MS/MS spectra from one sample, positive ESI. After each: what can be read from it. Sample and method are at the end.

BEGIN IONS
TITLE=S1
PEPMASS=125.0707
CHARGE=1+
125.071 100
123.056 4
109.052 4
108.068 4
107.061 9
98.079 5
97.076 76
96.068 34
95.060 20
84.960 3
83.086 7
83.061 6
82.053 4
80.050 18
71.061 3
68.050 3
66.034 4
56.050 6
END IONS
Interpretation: Ion formula C6H9N2O+; adduct and structure open. Observed at 4.6 min.

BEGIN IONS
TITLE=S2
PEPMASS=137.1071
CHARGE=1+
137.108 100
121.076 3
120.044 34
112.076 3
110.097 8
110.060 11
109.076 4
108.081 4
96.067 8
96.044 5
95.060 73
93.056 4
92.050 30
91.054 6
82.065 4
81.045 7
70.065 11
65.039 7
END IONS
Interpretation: Ion C8H13N2+, likely [M+H]+ of C8H12N2; structure open. Observed at 4.7 min.
Ranked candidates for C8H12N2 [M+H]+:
2-Isopropyl-5-methylpyrazine, Cc1cnc(C(C)C)cn1, p=0.31
6-methyl-4,5,6,7-tetrahydro-2H-pyrrolo[2,3-b]pyridine, CC1CCC2=CCN=C2N1, p=0.07
2-Methyl-3-propylpyrazine, CCCc1nccnc1C, p=0.04
not listed, p=0.58

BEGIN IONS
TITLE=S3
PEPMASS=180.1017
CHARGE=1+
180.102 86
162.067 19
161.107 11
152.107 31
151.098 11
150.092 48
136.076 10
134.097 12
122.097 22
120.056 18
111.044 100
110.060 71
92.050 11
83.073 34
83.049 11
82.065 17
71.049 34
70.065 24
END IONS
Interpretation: Ion formula C10H14NO2+; adduct and structure open. Observed at 4.7 min.

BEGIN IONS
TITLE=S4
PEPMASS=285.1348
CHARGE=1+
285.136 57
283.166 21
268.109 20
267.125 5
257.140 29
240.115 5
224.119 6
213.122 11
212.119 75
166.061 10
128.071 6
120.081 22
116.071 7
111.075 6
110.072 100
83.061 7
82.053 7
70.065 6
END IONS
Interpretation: Ion formula C15H17N4O2+; adduct and structure open. Class: Carboxylic acids and derivatives. Observed at 4.9 min.
Ranked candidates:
CYCLO(-HIS-PHE), O=C1NC(Cc2cnc[nH]2)C(=O)NC1Cc1ccccc1 as [M+H]+, p=0.49
Phe-his, NC(Cc1ccccc1)C(=O)NC(Cc1cnc[nH]1)C(=O)O as [M+H-H2O]+, p=0.14
not listed, p=0.37

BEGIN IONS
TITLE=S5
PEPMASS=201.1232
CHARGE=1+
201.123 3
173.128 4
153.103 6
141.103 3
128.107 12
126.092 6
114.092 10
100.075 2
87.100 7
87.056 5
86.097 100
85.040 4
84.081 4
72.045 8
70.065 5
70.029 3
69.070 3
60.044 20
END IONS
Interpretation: Ion formula C9H17N2O3+; adduct and structure open. Observed at 5.0 min.

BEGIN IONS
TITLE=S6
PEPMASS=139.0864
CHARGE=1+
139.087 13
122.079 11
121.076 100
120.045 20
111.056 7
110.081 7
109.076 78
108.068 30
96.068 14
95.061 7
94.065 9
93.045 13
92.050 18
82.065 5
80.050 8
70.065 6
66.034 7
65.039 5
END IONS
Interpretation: Ion C7H11N2O+, likely [M+H]+ of C7H10N2O; structure open. Observed at 5.0 min.
Ranked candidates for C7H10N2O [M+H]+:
2-(3-methylpyrazin-2-yl)ethanol, Cc1nccnc1CCO, p=0.15
not listed, p=0.85

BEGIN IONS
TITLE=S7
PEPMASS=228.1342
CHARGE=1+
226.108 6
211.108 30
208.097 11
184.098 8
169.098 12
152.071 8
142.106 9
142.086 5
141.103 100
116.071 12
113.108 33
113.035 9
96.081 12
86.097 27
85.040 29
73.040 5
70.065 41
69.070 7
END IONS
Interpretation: Ion C10H18N3O3+, likely [M+H]+ of C10H17N3O3; structure open. Observed at 5.0 min.
Ranked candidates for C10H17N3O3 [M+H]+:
Cordycedipeptide A, CCC(C)C1NC(=O)C(CC(N)=O)NC1=O, p=0.39
CC(C)CC1NC(=O)C(CC(N)=O)NC1=O, p=0.20
not listed, p=0.41

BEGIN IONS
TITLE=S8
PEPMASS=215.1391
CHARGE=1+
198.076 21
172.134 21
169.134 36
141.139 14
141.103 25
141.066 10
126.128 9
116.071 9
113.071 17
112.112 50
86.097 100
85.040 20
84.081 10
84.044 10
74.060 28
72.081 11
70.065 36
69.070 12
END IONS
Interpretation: Ion C10H19N2O3+, likely [M+H]+ of C10H18N2O3; structure open. Observed at 5.1 min.

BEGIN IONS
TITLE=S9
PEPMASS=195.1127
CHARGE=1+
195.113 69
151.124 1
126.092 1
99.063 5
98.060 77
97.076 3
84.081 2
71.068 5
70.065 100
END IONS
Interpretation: Ion formula C10H15N2O2+; adduct and structure open. Observed at 5.3 min.

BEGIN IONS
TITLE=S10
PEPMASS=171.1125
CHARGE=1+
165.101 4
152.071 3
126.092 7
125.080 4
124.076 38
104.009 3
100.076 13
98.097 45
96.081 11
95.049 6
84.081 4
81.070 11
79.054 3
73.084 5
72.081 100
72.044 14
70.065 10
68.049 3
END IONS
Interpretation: Ion C8H15N2O2+, likely [M+H]+ of C8H14N2O2; structure open. Observed at 5.3 min.
Ranked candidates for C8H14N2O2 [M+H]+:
2-methyl-5-propan-2-yl-2,5-dihydropyrazine-3,6-diol, CC1N=C(O)C(C(C)C)N=C1O, p=0.19
2-(2-hydroxyethyl)-4-propan-2-yl-1,4-dihydroimidazol-5-one, CC(C)C1N=C(CCO)NC1=O, p=0.04
3-methyl-6-propylpiperazine-2,5-dione, CCCC1NC(=O)C(C)NC1=O, p=0.04
not listed, p=0.73

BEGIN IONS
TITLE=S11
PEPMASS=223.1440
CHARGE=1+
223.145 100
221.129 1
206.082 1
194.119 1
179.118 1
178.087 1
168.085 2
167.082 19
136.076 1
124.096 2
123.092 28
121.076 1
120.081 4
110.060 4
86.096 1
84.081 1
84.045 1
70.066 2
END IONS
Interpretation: Ion formula C12H19N2O2+; adduct and structure open. Observed at 5.5 min.

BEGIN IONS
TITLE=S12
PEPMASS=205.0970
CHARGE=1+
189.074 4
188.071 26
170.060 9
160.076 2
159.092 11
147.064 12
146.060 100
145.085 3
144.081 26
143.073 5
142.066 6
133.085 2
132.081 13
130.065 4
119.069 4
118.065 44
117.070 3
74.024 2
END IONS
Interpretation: C11H12N2O2, seen as [M+H]+. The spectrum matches Tryptophan, c1cccc2[nH]cc(CC(N)C(=O)O)c12 (MSI level 2). No standard was run, so an isomer is possible. Compound class: Indoles and derivatives. Observed at 5.6 min.

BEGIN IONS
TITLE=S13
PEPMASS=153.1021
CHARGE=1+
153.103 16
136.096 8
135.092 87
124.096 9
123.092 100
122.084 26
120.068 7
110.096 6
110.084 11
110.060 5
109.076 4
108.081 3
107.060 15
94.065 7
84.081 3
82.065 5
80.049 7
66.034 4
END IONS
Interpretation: Ion formula C8H13N2O+; adduct and structure open. Observed at 5.6 min.

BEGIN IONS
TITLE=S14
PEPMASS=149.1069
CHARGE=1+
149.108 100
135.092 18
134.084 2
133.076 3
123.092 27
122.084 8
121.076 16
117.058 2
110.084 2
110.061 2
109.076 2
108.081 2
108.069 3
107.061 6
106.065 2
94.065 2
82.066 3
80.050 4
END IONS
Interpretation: Ion formula C9H13N2+; adduct and structure open. Observed at 5.7 min.

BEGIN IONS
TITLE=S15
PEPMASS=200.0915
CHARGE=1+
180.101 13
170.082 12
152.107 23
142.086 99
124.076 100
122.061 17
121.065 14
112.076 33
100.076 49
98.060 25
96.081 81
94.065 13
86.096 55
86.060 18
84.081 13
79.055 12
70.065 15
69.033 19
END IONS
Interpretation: Ion formula C9H14NO4+; adduct and structure open. Observed at 5.8 min.

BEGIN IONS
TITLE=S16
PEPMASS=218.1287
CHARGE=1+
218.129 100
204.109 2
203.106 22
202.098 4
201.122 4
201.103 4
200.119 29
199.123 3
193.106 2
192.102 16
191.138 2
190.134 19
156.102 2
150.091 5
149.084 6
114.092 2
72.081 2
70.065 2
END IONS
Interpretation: Ion C12H16N3O+, likely [M+H]+ of C12H15N3O; structure open. Observed at 5.9 min.

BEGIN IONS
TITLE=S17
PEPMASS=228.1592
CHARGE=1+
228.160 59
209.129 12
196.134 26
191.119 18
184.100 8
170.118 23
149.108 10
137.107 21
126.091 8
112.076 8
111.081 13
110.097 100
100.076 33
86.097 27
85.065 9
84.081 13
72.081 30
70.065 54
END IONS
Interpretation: Ion formula C12H22NO3+; adduct and structure open. Observed at 6.1 min.

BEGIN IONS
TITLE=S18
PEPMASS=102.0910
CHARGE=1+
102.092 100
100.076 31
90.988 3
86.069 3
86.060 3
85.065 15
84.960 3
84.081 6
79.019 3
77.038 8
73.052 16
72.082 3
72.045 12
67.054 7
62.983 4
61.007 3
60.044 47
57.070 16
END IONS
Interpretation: Ion formula C5H12NO+; adduct and structure open. Observed at 6.1 min.

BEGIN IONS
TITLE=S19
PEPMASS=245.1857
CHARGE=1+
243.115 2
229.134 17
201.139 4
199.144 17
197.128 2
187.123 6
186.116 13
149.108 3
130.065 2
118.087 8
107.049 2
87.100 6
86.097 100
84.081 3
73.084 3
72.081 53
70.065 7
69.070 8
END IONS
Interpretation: Ion C12H25N2O3+, likely [M+H]+ of C12H24N2O3; structure open. Class: Carboxylic acids and derivatives. Observed at 6.2 min.
Ranked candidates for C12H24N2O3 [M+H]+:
H-Leu-Ile-OH, CCC(C)C(NC(=O)C(N)CC(C)C)C(=O)O, p=0.14
Leucylleucine, CC(C)CC(N)C(=O)NC(CC(C)C)C(=O)O, p=0.03
not listed, p=0.83

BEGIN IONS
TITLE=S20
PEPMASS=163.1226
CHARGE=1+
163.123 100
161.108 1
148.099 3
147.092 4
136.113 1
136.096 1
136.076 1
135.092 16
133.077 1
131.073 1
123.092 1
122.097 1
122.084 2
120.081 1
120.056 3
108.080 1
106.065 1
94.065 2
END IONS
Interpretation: Ion C10H15N2+, likely [M+H]+ of C10H14N2; structure open. Observed at 6.2 min.

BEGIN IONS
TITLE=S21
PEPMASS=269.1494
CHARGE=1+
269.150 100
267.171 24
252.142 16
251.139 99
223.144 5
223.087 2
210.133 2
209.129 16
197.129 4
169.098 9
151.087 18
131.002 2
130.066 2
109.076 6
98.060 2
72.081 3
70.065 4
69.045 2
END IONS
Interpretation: Ion C13H21N2O4+, likely [M+H]+ of C13H20N2O4; structure open. Observed at 6.2 min.

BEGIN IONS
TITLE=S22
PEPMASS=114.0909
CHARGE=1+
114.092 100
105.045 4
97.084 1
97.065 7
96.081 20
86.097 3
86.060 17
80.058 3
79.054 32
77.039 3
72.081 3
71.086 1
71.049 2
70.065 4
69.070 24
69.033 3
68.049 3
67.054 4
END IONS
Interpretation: Ion formula C6H12NO+; adduct and structure open. Observed at 6.3 min.

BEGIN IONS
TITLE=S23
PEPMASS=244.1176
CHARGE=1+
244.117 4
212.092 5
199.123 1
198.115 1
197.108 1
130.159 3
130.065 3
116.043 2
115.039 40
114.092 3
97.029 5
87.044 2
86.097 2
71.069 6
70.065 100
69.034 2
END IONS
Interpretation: Ion C11H18NO5+, likely [M+H]+ of C11H17NO5; structure open. Observed at 6.4 min.

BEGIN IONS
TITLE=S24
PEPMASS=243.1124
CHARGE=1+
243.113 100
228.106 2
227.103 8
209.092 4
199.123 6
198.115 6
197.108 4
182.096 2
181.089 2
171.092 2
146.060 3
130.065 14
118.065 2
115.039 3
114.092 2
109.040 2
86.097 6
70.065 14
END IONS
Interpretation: Ion formula C14H15N2O2+; adduct and structure open. Observed at 6.6 min.

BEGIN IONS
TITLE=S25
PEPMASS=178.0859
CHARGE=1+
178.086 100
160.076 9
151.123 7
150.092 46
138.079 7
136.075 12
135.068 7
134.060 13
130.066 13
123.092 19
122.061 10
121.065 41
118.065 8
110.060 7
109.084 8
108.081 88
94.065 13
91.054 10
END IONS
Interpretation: Ion formula C10H12NO2+; adduct and structure open. Observed at 6.7 min.

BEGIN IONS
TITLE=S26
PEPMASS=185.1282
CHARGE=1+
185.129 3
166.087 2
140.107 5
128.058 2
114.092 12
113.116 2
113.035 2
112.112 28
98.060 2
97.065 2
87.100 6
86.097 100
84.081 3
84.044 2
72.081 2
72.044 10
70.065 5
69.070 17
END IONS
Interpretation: Ion C9H17N2O2+, likely [M+H]+ of C9H16N2O2; structure open. Class: Carboxylic acids and derivatives. Observed at 6.7 min.
Ranked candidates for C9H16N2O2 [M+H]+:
3-[(2S)-Butan-2-yl]-6-methylpiperazine-2,5-dione, CCC(C)C1NC(=O)C(C)NC1=O, p=0.32
3-methyl-6-(2-methylpropyl)piperazine-2,5-dione, CC(C)CC1NC(=O)C(C)NC1=O, p=0.07
not listed, p=0.61

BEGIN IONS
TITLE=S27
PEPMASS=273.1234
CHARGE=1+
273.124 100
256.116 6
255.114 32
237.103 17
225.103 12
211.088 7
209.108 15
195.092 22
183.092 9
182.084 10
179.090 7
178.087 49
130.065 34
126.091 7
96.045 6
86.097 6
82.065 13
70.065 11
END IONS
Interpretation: Ion C15H17N2O3+, likely [M+H]+ of C15H16N2O3; structure open. Observed at 6.8 min.
Ranked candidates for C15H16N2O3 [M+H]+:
2-morpholin-4-yl-5-pyrrol-1-ylbenzoic acid, O=C(O)c1cc(-n2cccc2)ccc1N1CCOCC1, p=0.44
not listed, p=0.56

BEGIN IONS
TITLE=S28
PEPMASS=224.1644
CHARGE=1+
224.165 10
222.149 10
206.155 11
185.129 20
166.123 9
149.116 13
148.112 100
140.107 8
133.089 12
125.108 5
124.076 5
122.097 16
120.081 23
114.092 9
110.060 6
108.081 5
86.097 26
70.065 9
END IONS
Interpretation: Ion C13H22NO2+, likely [M+H]+ of C13H21NO2; structure open. Observed at 7.1 min.
Ranked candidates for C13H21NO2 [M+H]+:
1-[N-(2-hydroxypropyl)-4-methylanilino]propan-2-ol, Cc1ccc(N(CC(C)O)CC(C)O)cc1, p=0.21
2-[N-(1-hydroxypropan-2-yl)-4-methylanilino]propan-1-ol, Cc1ccc(N(C(C)CO)C(C)CO)cc1, p=0.06
1-[N-(2-hydroxypropyl)-3-methylanilino]propan-2-ol, Cc1cccc(N(CC(C)O)CC(C)O)c1, p=0.05
not listed, p=0.68

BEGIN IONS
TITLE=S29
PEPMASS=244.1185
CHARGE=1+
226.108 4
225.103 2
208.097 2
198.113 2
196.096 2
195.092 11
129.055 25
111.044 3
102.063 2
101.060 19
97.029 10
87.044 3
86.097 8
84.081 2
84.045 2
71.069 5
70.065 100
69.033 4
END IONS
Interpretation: Ion C11H18NO5+, likely [M+H]+ of C11H17NO5; structure open. Class: Carboxylic acids and derivatives. Observed at 7.4 min.

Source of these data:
Acquired on: maXis
Preparation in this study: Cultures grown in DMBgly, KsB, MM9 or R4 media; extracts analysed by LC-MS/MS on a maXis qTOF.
Run type: medium control
Medium: R4
Study: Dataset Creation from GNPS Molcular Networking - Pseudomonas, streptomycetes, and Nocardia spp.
